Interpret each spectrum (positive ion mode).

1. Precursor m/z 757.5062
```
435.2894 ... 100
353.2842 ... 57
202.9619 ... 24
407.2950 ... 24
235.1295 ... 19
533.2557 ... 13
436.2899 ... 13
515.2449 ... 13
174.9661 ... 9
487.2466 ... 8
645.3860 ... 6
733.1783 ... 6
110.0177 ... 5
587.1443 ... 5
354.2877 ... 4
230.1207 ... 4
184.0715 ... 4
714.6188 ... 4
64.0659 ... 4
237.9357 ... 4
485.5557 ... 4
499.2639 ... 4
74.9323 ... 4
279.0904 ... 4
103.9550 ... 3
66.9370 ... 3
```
Not annotated. RT 21.2 min.

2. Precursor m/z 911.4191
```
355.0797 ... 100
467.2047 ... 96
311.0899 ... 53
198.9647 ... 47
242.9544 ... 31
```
No annotation. RT 21.2 min.

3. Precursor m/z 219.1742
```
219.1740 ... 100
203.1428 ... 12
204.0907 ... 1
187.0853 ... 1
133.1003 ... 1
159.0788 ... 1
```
Ion formula C15H23O+; adduct and structure open. Confidence 1.00. RT 21.4 min.
Fragment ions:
  133.1003: C10H13+ loss of C5H10O
  203.1428: C14H19O+ loss of CH4
  219.1740: C15H23O+ (precursor)

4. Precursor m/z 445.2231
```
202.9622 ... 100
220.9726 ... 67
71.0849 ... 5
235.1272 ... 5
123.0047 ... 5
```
Docusate, CCCCC(CC)COC(=O)CC(C(=O)OCC(CC)CCCC)S(=O)(=O)O or a close isomer (C20H38O7S, [M+Na]+). Confidence 0.95. RT 21.8 min.
Structure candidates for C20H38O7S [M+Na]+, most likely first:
  Docusate, CCCCC(CC)COC(=O)CC(C(=O)OCC(CC)CCCC)S(=O)(=O)O (0.45)
  other (0.55)
Fragment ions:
  71.0849: C5H11+
  123.0047: C4H4NaO3+
  202.9622: C4H4NaO6S+
  220.9726: C4H6NaO7S+

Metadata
Source given for the study: environmental samples
MS platform: Q Exactive
Preparation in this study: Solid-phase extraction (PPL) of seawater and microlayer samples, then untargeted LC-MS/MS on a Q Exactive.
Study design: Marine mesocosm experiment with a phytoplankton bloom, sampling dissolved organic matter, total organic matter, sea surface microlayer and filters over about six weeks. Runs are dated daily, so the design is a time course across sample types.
Setting: seaspray mesocosm
Material: dissolved organic matter
Extract: solid-phase extraction (PPL)
Data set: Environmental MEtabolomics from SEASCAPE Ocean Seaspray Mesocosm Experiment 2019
Tags: Environmental Metabolomics, Seaspray Aerosol, DOM, Dissolved Organic Matter, Exometabolome
